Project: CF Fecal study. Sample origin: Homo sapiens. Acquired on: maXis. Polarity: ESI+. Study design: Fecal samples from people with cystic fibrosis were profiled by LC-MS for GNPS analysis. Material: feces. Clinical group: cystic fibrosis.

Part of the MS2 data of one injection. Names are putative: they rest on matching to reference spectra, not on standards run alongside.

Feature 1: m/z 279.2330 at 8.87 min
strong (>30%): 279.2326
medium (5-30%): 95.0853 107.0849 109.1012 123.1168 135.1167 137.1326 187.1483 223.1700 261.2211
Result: Ion formula C18H31O2+; adduct and structure open.
Annotated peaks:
95.0853 C7H11+
107.0849 C8H11+
109.1012 C8H13+
123.1168 C9H15+
135.1167 C10H15+
137.1326 C10H17+
223.1700 C14H23O2+ (loss of C4H8)
261.2211 C18H29O+ (loss of H2O)
279.2326 C18H31O2+ (precursor)

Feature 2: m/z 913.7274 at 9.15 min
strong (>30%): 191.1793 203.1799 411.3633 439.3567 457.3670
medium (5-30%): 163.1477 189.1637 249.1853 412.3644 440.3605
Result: Ion formula C60H97O6+; adduct and structure open.
Annotated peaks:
163.1477 C12H19+
189.1637 C14H21+
191.1793 C14H23+
203.1799 C15H23+
249.1853 C16H25O2+
411.3633 C29H47O+
439.3567 C30H47O2+
457.3670 C30H49O3+

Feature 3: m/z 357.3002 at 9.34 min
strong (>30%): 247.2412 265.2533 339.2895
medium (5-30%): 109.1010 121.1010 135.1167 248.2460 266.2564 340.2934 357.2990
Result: Tentative: MG 18:1 (C21H40O4, [M+H]+). (monoacylglycerol).
Annotated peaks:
109.1010 C8H13+
121.1010 C9H13+
135.1167 C10H15+
247.2412 C18H31+
265.2533 C18H33O+ (loss of C3H8O3)
339.2895 C21H39O3+ (loss of H2O)
357.2990 C21H41O4+ (precursor)

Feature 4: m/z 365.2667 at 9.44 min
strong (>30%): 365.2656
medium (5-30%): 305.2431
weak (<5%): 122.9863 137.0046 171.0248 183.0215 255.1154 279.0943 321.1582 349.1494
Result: Unknown.

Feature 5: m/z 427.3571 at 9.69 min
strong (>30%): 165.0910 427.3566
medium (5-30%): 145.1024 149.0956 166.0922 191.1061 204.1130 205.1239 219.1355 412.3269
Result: Likely formula C29H46O2 ([M+H]+, ion C29H47O2+). Class: Prenol lipids.
Annotated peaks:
149.0956 C10H13O+
165.0910 C10H13O2+
191.1061 C12H15O2+
427.3566 C29H47O2+ (precursor)
Structure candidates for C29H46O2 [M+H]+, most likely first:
CC(C)=CCCC(C)=CCCC(C)CCCC1(C)CCc2c(C)c(O)c(C)c(C)c2O1 0.39
C=CC(C(C)CCC=C(C)CCCC(C)C)C1(C)CCc2c(C)c(O)c(C)c(C)c2O1 0.10
Cc1c(C)c2c(c(C)c1O)CCC(C)(CCCC(C)CC=CC(C)C=CCC(C)C)O2 0.08
CC(C)=CCCC(C)CCCC(C)=CCCC1(C)CCc2c(C)c(O)c(C)c(C)c2O1 (in silico) 0.03
none of these 0.40

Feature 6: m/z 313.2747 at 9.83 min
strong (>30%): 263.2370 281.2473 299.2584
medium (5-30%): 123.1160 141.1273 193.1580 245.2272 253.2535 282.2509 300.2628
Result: Likely formula C19H36O3 ([M+H]+, ion C19H37O3+). Class: Fatty Acyls.
Annotated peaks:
123.1160 C9H15+
141.1273 C9H17O+
245.2272 C18H29+ (loss of CH8O3)
253.2535 C17H33O+ (loss of C2H4O2)
263.2370 C18H31O+ (loss of CH6O2)
281.2473 C18H33O2+ (loss of CH4O)
299.2584 C18H35O3+ (loss of CH2)
Structure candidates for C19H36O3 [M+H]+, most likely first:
Methyl 10-oxooctadecanoate, CCCCCCCCC(=O)CCCCCCCCC(=O)OC 0.44
none of these 0.56

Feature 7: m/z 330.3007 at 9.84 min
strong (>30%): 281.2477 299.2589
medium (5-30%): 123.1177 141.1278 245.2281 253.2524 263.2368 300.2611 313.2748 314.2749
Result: Likely formula C19H36O3 ([M+NH4]+, ion C19H40NO3+). Class: Fatty Acyls.
Annotated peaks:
123.1177 C9H15+
141.1278 C9H17O+
253.2524 C17H33O+ (loss of C2H7NO2)
263.2368 C18H31O+ (loss of CH9NO2)
281.2477 C18H33O2+ (loss of CH7NO)
299.2589 C18H35O3+ (loss of CH5N)
313.2748 C19H37O3+ (loss of NH3)
Structure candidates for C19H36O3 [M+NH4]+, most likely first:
Methyl 10-oxooctadecanoate, CCCCCCCCC(=O)CCCCCCCCC(=O)OC 0.26
Methyl 12-oxooctadecanoate, CCCCCCC(=O)CCCCCCCCCCC(=O)OC 0.05
Methyl 9-oxooctadecanoate, CCCCCCCCCC(=O)CCCCCCCC(=O)OC 0.03
none of these 0.66

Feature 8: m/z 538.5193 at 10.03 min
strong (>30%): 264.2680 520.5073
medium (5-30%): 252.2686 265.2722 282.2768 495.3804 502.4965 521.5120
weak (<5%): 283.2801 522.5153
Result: Lipid: Cer 18:1;O2/16:0 (C34H67NO3, [M+H]+).
Annotated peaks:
252.2686 C17H34N+
264.2680 C18H34N+
502.4965 C34H64NO+ (loss of 2 H2O)
520.5073 C34H66NO2+ (loss of H2O)

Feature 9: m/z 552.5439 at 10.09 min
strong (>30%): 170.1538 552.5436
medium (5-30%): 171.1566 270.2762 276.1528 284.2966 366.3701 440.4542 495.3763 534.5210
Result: Unknown.

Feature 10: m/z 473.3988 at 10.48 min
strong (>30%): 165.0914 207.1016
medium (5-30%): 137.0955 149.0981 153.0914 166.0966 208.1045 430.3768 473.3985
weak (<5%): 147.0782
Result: [M+H]+ of C31H52O3. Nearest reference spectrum alpha-TOCHOPHERYL ACETATE, O1c2c(C)c(C)c(OC(C)=O)c(C)c2CCC1(C)CCCC(C)CCCC(C)CCCC(C)C; the fit is partial, so an isomer is as likely. Branching and double-bond position are not determined by this spectrum. Belongs to Lipids and lipid-like molecules > Prenol lipids.
Annotated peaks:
137.0955 C9H13O+
153.0914 C9H13O2+
165.0914 C10H13O2+
207.1016 C12H15O3+
473.3985 C31H53O3+ (precursor)

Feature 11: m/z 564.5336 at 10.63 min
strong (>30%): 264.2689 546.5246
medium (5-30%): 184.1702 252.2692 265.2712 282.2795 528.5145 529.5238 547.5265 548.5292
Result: Head-group and chain ions give ceramide: Cer 18:1;O2/18:1, C36H69NO3, [M+H]+.
Annotated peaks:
184.1702 C11H22NO+
252.2692 C17H34N+
264.2689 C18H34N+
282.2795 C18H36NO+
528.5145 C36H66NO+ (loss of 2 H2O)
546.5246 C36H68NO2+ (loss of H2O)

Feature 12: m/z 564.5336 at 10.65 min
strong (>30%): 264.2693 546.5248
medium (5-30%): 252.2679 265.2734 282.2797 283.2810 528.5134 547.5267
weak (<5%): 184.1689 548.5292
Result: [M+H]+ of Cer 18:1;O2/18:1, C36H69NO3 (rule-based lipid annotation). Double-bond positions are not determined.
Annotated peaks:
184.1689 C11H22NO+
252.2679 C17H34N+
264.2693 C18H34N+
282.2797 C18H36NO+
528.5134 C36H66NO+ (loss of 2 H2O)
546.5248 C36H68NO2+ (loss of H2O)

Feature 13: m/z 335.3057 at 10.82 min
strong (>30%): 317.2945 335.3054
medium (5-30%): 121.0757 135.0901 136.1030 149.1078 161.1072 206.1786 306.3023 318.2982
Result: Likely formula C21H38N2O ([M+H]+, ion C21H39N2O+).
Annotated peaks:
121.0757 C7H9N2+
149.1078 C9H13N2+
161.1072 C10H13N2+
206.1786 C13H22N2+•
317.2945 C21H37N2+ (loss of H2O)
335.3054 C21H39N2O+ (precursor)

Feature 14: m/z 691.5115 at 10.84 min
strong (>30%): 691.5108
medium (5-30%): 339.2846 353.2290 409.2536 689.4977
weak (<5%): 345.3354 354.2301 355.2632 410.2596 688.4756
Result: Unknown.

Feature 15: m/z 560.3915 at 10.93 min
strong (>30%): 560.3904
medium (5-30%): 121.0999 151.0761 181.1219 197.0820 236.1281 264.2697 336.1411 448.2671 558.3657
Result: Unknown.

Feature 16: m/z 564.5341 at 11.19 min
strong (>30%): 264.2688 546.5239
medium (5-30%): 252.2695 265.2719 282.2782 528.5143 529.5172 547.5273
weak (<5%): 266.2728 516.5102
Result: ceramide; Cer 18:1;O2/18:1; C36H69NO3; [M+H]+. Double-bond positions are not determined.
Annotated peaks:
252.2695 C17H34N+
264.2688 C18H34N+
282.2782 C18H36NO+
528.5143 C36H66NO+ (loss of 2 H2O)
546.5239 C36H68NO2+ (loss of H2O)

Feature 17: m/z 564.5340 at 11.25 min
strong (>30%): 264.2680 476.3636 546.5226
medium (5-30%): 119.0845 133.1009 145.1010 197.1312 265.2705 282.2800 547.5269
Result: Lipid: Cer 18:1;O2/18:1 (C36H69NO3, [M+H]+). Double-bond positions are not determined.
Annotated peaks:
119.0845 C9H11+
133.1009 C10H13+
145.1010 C11H13+
264.2680 C18H34N+
282.2800 C18H36NO+
546.5226 C36H68NO2+ (loss of H2O)

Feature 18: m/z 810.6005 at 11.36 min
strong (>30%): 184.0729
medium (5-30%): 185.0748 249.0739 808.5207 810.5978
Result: Likely formula C46H84NO8P ([M+H]+, ion C46H85NO8P+). Class: Glycerophospholipids.
Annotated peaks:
184.0729 C5H15NO4P+
249.0739 C6H18O8P+
810.5978 C46H85NO8P+ (precursor)

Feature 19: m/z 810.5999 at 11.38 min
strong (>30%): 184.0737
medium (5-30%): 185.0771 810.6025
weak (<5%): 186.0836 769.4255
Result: Likely formula C46H84NO8P ([M+H]+, ion C46H85NO8P+). Class: Glycerophospholipids.
Annotated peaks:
184.0737 C5H15NO4P+
810.6025 C46H85NO8P+ (precursor)

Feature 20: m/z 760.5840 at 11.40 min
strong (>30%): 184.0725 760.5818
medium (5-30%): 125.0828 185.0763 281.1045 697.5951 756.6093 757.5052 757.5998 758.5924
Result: [M+H]+ of PC 34:1, C42H82NO8P (rule-based lipid annotation).
Annotated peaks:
184.0725 C5H15NO4P+
760.5818 C42H83NO8P+ (precursor)

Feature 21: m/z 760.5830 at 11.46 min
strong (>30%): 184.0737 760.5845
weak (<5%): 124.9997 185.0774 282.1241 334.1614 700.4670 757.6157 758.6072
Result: [M+H]+ of PC 34:1, C42H82NO8P (rule-based lipid annotation). Only the total of carbons and double bonds is known.
Annotated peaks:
184.0737 C5H15NO4P+
760.5845 C42H83NO8P+ (precursor)

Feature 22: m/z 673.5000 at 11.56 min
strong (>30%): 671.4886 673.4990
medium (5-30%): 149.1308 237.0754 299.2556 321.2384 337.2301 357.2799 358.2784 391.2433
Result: No confident match or formula.

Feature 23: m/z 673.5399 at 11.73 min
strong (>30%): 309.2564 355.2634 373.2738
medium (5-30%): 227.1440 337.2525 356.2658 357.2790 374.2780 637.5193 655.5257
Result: Likely formula C42H72O6 ([M+H]+, ion C42H73O6+). Class: Steroids and steroid derivatives.
Annotated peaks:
227.1440 C16H19O+
309.2564 C23H33+
337.2525 C24H33O+
355.2634 C24H35O2+
357.2790 C24H37O2+
373.2738 C24H37O3+
637.5193 C42H69O4+ (loss of 2 H2O)

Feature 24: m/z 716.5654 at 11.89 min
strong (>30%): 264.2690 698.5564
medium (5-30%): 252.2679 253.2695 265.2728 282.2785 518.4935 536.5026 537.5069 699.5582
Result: Likely formula C40H77NO9 ([M+H]+, ion C40H78NO9+). Class: Sphingolipids.
Annotated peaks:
252.2679 C17H34N+
264.2690 C18H34N+
282.2785 C18H36NO+
518.4935 C34H64NO2+
536.5026 C34H66NO3+
698.5564 C40H76NO8+ (loss of H2O)

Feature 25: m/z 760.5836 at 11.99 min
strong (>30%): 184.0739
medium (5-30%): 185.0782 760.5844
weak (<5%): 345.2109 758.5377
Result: phosphatidylcholine; PC 34:1; C42H82NO8P; [M+H]+. Sum composition; the individual chains are not resolved.
Annotated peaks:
184.0739 C5H15NO4P+

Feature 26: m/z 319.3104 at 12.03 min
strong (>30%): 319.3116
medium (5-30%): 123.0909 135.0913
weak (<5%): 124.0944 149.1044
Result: Ion formula C21H39N2+; adduct and structure open.
Annotated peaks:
123.0909 C7H11N2+
135.0913 C8H11N2+
319.3116 C21H39N2+ (precursor)
Structure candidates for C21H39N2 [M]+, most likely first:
N,N-dimethyl-1-tetradecylpyridin-1-ium-4-amine, CCCCCCCCCCCCCC[n+]1ccc(N(C)C)cc1 0.12
none of these 0.88

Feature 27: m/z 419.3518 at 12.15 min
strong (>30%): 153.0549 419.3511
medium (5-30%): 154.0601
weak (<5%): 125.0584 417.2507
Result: Likely formula C27H46O3 ([M+H]+, ion C27H47O3+).
Annotated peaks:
153.0549 C8H9O3+
419.3511 C27H47O3+ (precursor)
Structure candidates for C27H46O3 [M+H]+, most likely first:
CCCCCCCCCCCCCCCCCCCCC1=CC(=O)C=C(OC)C1=O (in silico) 0.08
COc1c(O)cc(O)cc1CCC(C)CCCC(C)CCCC(C)CCC=C(C)C 0.04
none of these 0.88

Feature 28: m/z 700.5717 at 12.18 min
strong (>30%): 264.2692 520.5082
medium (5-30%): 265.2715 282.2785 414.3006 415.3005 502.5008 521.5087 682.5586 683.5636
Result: Lipid: HexCer 18:1;O2/16:0 (C40H77NO8, [M+H]+).
Annotated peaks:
264.2692 C18H34N+
282.2785 C18H36NO+
502.5008 C34H64NO+
520.5082 C34H66NO2+
682.5586 C40H76NO7+ (loss of H2O)

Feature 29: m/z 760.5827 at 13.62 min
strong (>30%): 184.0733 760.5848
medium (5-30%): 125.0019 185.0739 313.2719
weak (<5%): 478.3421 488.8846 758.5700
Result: Level 3: PC 34:1 | C42H82NO8P | [M+H]+. Sum composition; the individual chains are not resolved.
Annotated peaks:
184.0733 C5H15NO4P+
760.5848 C42H83NO8P+ (precursor)
